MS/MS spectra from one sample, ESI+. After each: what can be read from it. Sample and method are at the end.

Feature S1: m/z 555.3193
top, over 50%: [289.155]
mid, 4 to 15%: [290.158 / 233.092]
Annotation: Ion formula C24H54NaO8P2+; adduct and structure open. Class: Organic phosphoric acids and derivatives. Observed at 905 s.

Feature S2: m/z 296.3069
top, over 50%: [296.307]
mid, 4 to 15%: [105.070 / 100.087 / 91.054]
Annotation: Ion formula C18H38N3+; adduct and structure open. Observed at 953 s.
Annotated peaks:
- m/z 91.054 C7H7+
- m/z 100.087 C4H10N3+ loss of C14H28
- m/z 105.070 C8H9+ loss of C10H29N3
- m/z 296.307 precursor
Candidates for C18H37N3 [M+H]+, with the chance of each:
- 1-methyl-3-tetradecylimidazolidin-2-imine, CCCCCCCCCCCCCCN1CCN(C)C1=N (0.11)
- other (0.89)

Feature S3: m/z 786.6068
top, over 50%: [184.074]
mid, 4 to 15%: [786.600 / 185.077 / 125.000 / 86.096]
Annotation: Fragments are those of a phosphatidylcholine. Mass fits PC 36:2, C44H84NO8P, as [M+H]+. Observed at 970 s.
Annotated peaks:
- m/z 86.096 C5H12N+
- m/z 125.000 C2H6O4P+
- m/z 786.600 precursor

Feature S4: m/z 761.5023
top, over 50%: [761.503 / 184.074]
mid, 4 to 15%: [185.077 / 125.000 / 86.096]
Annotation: Unknown. Observed at 999 s.

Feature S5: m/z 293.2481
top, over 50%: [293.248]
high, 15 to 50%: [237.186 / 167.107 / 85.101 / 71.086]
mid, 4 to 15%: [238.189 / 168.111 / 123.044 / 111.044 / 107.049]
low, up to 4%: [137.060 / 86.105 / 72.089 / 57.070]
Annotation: C19H33O2+; most likely C19H32O2 as [M+H]+. No structure assigned. Observed at 1013 s.
Annotated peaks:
- m/z 57.070 C4H9+
- m/z 71.086 C5H11+
- m/z 85.101 C6H13+
- m/z 107.049 C7H7O+ loss of C12H26O
- m/z 111.044 C6H7O2+ loss of C13H26
- m/z 123.044 C7H7O2+ loss of C12H26
- m/z 137.060 C8H9O2+ loss of C11H24
- m/z 167.107 C10H15O2+ loss of C9H18
- m/z 237.186 C15H25O2+ loss of C4H8
- m/z 293.248 precursor

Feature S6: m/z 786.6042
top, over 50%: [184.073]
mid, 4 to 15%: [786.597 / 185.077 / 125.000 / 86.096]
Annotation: [M+H]+ of PC 36:2, C44H84NO8P (rule-based lipid annotation). Observed at 1023 s.
Annotated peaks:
- m/z 86.096 C5H12N+
- m/z 125.000 C2H6O4P+
- m/z 786.597 precursor

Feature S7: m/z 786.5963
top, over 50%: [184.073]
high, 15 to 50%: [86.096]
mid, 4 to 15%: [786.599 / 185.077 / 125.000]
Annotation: Ion formula C44H85NO8P+; adduct and structure open. Class: Glycerophospholipids. Observed at 1089 s.
Annotated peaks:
- m/z 86.096 C5H12N+
- m/z 125.000 C2H6O4P+
- m/z 184.073 C5H15NO4P+
- m/z 786.599 precursor

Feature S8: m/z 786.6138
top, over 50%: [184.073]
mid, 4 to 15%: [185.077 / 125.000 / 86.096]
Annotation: Ion formula C44H85NO8P+; adduct and structure open. Class: Glycerophospholipids. Observed at 1102 s.
Annotated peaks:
- m/z 86.096 C5H12N+
- m/z 125.000 C2H6O4P+
- m/z 184.073 C5H15NO4P+

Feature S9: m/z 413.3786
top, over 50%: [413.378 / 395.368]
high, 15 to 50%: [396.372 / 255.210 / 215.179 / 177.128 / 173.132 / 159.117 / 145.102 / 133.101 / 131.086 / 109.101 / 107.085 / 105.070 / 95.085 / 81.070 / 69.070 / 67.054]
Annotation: Ion formula C29H49O+; adduct and structure open. Class: Steroids and steroid derivatives. Observed at 1117 s.
Annotated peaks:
- m/z 67.054 C5H7+
- m/z 69.070 C5H9+
- m/z 81.070 C6H9+
- m/z 95.085 C7H11+
- m/z 105.070 C8H9+
- m/z 107.085 C8H11+
- m/z 109.101 C8H13+
- m/z 131.086 C10H11+
- m/z 133.101 C10H13+
- m/z 145.102 C11H13+
- m/z 159.117 C12H15+
- m/z 173.132 C13H17+
- m/z 177.128 C12H17O+
- m/z 215.179 C16H23+ loss of C13H26O
- m/z 255.210 C19H27+ loss of C10H22O
- m/z 395.368 C29H47+ loss of H2O
- m/z 413.378 precursor

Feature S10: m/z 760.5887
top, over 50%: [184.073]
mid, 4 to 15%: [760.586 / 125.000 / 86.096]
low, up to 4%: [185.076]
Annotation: PC 34:1, C42H82NO8P, [M+H]+; phosphatidylcholine by its class-specific fragments. Sum composition; the individual chains are not resolved. Observed at 1145 s.
Annotated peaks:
- m/z 86.096 C5H12N+
- m/z 125.000 C2H6O4P+
- m/z 760.586 precursor

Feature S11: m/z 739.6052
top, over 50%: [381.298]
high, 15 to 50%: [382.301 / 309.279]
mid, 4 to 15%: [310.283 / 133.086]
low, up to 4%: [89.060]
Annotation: Ion formula C42H84NaO8+; adduct and structure open. Observed at 1207 s.

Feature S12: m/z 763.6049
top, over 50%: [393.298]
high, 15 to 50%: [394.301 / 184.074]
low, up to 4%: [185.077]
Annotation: Ion formula C44H84NaO8+; adduct and structure open. Class: Fatty Acyls. Observed at 1241 s.

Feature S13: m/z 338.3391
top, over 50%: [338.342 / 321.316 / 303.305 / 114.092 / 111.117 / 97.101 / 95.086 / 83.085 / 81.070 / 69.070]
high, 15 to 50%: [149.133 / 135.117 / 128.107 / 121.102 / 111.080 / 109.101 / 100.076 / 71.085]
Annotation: C22H43NO, seen as [M+H]+: FA 22:1 amide. Observed at 1304 s.
Annotated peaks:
- m/z 69.070 C5H9+
- m/z 71.085 C5H11+
- m/z 81.070 C6H9+
- m/z 83.085 C6H11+
- m/z 95.086 C7H11+
- m/z 97.101 C7H13+
- m/z 100.076 C5H10NO+
- m/z 109.101 C8H13+
- m/z 111.080 C7H11O+
- m/z 111.117 C8H15+
- m/z 114.092 C6H12NO+
- m/z 121.102 C9H13+
- m/z 128.107 C7H14NO+
- m/z 135.117 C10H15+
- m/z 149.133 C11H17+ loss of C11H27NO
- m/z 303.305 C22H39+ loss of H2O + NH3
- m/z 321.316 C22H41O+ loss of NH3
- m/z 338.342 precursor

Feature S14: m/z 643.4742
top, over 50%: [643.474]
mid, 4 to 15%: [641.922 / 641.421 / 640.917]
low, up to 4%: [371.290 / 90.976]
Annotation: Unassigned. Observed at 1331 s.

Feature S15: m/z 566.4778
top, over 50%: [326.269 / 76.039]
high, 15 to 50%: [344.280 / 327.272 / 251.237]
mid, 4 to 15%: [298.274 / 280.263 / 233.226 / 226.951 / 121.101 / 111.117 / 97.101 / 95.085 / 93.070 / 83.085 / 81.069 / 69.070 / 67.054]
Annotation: C34H64NO5+; most likely C34H63NO5 as [M+H]+. No structure assigned. Class: Carboxylic acids and derivatives. Observed at 1377 s.
Annotated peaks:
- m/z 67.054 C5H7+
- m/z 69.070 C5H9+
- m/z 76.039 C2H6NO2+
- m/z 81.069 C6H9+
- m/z 83.085 C6H11+
- m/z 93.070 C7H9+
- m/z 95.085 C7H11+
- m/z 97.101 C7H13+
- m/z 111.117 C8H15+
- m/z 121.101 C9H13+
- m/z 233.226 C17H29+
- m/z 251.237 C17H31O+
- m/z 280.263 C18H34NO+
- m/z 298.274 C18H36NO2+
- m/z 326.269 C19H36NO3+
- m/z 344.280 C19H38NO4+
Candidates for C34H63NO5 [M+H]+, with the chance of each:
- CC(C)CCCCCCCC=CCCC(=O)OC(CCCCCCCCCCCC(C)C)CC(=O)NCC(=O)O (0.19)
- CCCCCC=CCCCCCCCC(=O)OC(CCCCCCCC)CCCCCCCC(=O)NCC(=O)O (0.06)
- other (0.75)

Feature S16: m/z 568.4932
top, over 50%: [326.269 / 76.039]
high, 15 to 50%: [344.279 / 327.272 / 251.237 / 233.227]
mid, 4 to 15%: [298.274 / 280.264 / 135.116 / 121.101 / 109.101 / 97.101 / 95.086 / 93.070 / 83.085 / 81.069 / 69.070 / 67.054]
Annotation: C34H66NO5+; most likely C34H65NO5 as [M+H]+. No structure assigned. Observed at 1411 s.
Annotated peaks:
- m/z 67.054 C5H7+
- m/z 69.070 C5H9+
- m/z 76.039 C2H6NO2+
- m/z 81.069 C6H9+
- m/z 83.085 C6H11+
- m/z 93.070 C7H9+
- m/z 95.086 C7H11+
- m/z 97.101 C7H13+
- m/z 109.101 C8H13+
- m/z 121.101 C9H13+
- m/z 135.116 C10H15+
- m/z 233.227 C17H29+
- m/z 251.237 C17H31O+
- m/z 280.264 C18H34NO+
- m/z 298.274 C18H36NO2+
- m/z 326.269 C19H36NO3+
- m/z 344.279 C19H38NO4+
Candidates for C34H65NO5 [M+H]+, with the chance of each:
- CC(C)CCCCCCCCCCCC(=O)OC(CCCCCCCCCCCC(C)C)CC(=O)NCC(=O)O (0.49)
- CCCCCCCCCCCCCCC(CC(=O)NCC(=O)O)OC(=O)CCCCCCCCCCCC(C)C (0.09)
- other (0.42)

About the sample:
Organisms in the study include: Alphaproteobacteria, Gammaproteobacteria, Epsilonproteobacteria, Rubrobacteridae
MS platform: maXis
Extract: acetone extract of biomass
Material: bacterial cells
Method: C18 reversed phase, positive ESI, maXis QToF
Dataset: A metabolomics toolbox to assess and compare the metabolic potential of unexplored recalcitrant bacteria
Tags: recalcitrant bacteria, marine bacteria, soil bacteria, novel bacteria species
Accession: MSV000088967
